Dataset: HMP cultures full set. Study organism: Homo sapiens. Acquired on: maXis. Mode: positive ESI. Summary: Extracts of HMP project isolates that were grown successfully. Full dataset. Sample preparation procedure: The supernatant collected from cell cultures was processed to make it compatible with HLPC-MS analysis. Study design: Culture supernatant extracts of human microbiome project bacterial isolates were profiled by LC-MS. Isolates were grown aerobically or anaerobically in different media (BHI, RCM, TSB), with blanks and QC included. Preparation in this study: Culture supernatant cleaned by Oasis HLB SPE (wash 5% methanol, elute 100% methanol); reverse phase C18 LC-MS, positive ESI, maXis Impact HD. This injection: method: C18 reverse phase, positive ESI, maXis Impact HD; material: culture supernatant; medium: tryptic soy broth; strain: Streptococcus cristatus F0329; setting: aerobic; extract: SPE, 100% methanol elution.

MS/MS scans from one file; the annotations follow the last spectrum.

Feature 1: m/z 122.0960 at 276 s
105.0689(999) C8H9+, 122.0955(245) C8H12N+ (precursor), 106.0752(78), 99.9447(56), 113.9608(51)
Feature 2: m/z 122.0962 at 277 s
105.0696(999) C8H9+, 122.0950(135) C8H12N+ (precursor), 99.9445(65), 100.9427(65), 108.9580(32)
Feature 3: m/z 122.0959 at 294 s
105.0696(999) C8H9+, 122.0961(321) C8H12N+ (precursor), 106.0736(199), 113.9608(72)
Feature 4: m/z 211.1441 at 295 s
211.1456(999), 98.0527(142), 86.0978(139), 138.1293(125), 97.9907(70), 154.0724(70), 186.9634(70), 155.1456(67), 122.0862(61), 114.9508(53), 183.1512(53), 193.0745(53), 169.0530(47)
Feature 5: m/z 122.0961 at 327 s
105.0687(999) C8H9+, 122.0943(417), 109.0116(115), 79.9832(78), 78.0492(71), 94.0663(71), 106.0749(64), 112.9661(61)
Feature 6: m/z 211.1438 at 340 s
211.1445(999) C11H19N2O2+ (precursor), 86.0970(171) C5H12N+, 98.0603(125) C5H8NO+, 86.9540(65), 127.0858(65) C6H11N2O+, 125.0704(57) C6H9N2O+, 154.0731(57) C7H10N2O2+•, 97.9907(52), 166.1120(46)
Feature 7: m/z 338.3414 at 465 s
338.3410(999) C22H44NO+ (precursor), 321.3139(319) C22H41O+, 303.3024(175) C22H39+, 97.1004(167) C7H13+, 83.0854(111) C6H11+, 109.1016(104) C8H13+, 111.1162(102) C8H15+, 100.0738(99), 184.1691(93) C11H22NO+, 135.1175(90) C10H15+, 95.0850(83) C7H11+, 123.1160(83) C9H15+, 198.1855(77) C12H24NO+, 125.1320(75) C9H17+, 114.0906(73) C6H12NO+, 85.1003(66) C6H13+, 142.1217(64) C8H16NO+, 128.1039(54), 254.2463(51) C16H32NO+, 240.2254(50), 97.0633(47) C6H9O+, 81.0701(44) C6H9+
Feature 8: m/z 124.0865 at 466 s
124.0869(999) C6H10N3+ (precursor), 97.0760(32) C5H9N2+, 107.0594(24) C6H7N2+, 116.9710(17)
Feature 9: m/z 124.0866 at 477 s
124.0869(999) C6H10N3+ (precursor), 83.0592(107) C4H7N2+, 79.0557(18), 106.0696(14)
Feature 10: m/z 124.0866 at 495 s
124.0861(999) C6H10N3+ (precursor), 83.0592(32) C4H7N2+, 106.0739(17), 95.0609(15) C5H7N2+, 84.0701(14), 107.0556(7)
Feature 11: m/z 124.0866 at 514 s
124.0863(999) C6H10N3+ (precursor), 83.0611(34) C4H7N2+, 79.0501(10), 85.9427(9), 106.0683(6)
Feature 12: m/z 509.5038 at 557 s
282.2805(999) C18H36NO+, 254.2479(673) C16H32NO+, 509.5037(385) C32H65N2O2+ (precursor), 299.3081(301), 271.2730(246) C16H35N2O+, 281.2916(199), 253.2615(183) C16H33N2+, 283.2817(85), 255.2493(79), 327.3319(79), 226.2130(73), 310.3098(70) C20H40NO+, 272.2776(62), 300.3148(62), 243.2463(53), 256.2530(50), 284.8095(43), 225.2340(31), 282.2433(29), 284.2893(29), 133.0891(26), 310.9793(24)
Feature 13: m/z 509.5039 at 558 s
282.2800(999) C18H36NO+, 254.2486(996) C16H32NO+, 299.3051(459) C18H39N2O+, 271.2745(384) C16H35N2O+, 509.5011(379) C32H65N2O2+ (precursor), 283.2830(280), 281.2971(266), 310.3109(247) C20H40NO+, 253.2635(184) C16H33N2+, 226.2150(177) C14H28NO+, 255.2494(114), 309.3218(114), 243.2413(105) C14H31N2O+, 282.2514(96), 327.3343(90) C20H43N2O+, 225.2302(76) C14H29N2+, 300.3088(67), 244.2459(58), 95.0863(48) C7H11+, 272.2724(40), 272.2950(39), 377.1991(38)

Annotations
1 (122.0960): The ion is C8H12N+. Likely class: Benzene and substituted derivatives.
2 (122.0962): The ion is C8H12N+.
3 (122.0959): The ion is C8H12N+. Likely class: Benzene and substituted derivatives.
4 (211.1441): No confident match or formula.
5 (122.0961): The ion is C8H12N+.
6 (211.1438): Likely formula C11H18N2O2 ([M+H]+, ion C11H19N2O2+). Likely class: Carboxylic acids and derivatives.
Candidates for C11H18N2O2 [M+H]+, with the chance of each: Cyclo(proline-leucine), CC(C)CC1NC(=O)C2CCCN2C1=O: 0.32 | other: 0.68
7 (338.3414): Likely formula C22H43NO ([M+H]+, ion C22H44NO+). Likely class: Fatty Acyls.
8 (124.0865): Likely formula C6H9N3 ([M+H]+, ion C6H10N3+).
Candidates for C6H9N3 [M+H]+, with the chance of each: benzene-1,3,5-triamine, Nc1cc(N)cc(N)c1: 0.35 | 2,6-dimethyl-2H-pyrazin-3-imine, CC1=NC(C)C(=N)N=C1: 0.03 | other: 0.62
9 (124.0866): The ion is C6H10N3+.
10 (124.0866): The ion is C6H10N3+.
11 (124.0866): The ion is C6H10N3+.
12 (509.5038): Likely formula C32H64N2O2 ([M+H]+, ion C32H65N2O2+). Likely class: Fatty Acyls.
Candidates for C32H64N2O2 [M+H]+, with the chance of each: N-[2-(tetradecanoylamino)ethyl]hexadecanamide, CCCCCCCCCCCCCCCC(=O)NCCNC(=O)CCCCCCCCCCCCC: 0.50 | other: 0.50
13 (509.5039): Likely formula C32H64N2O2 ([M+H]+, ion C32H65N2O2+). Likely class: Fatty Acyls.
Candidates for C32H64N2O2 [M+H]+, with the chance of each: N-[2-(tetradecanoylamino)ethyl]hexadecanamide, CCCCCCCCCCCCCCCC(=O)NCCNC(=O)CCCCCCCCCCCCC: 0.50 | other: 0.50
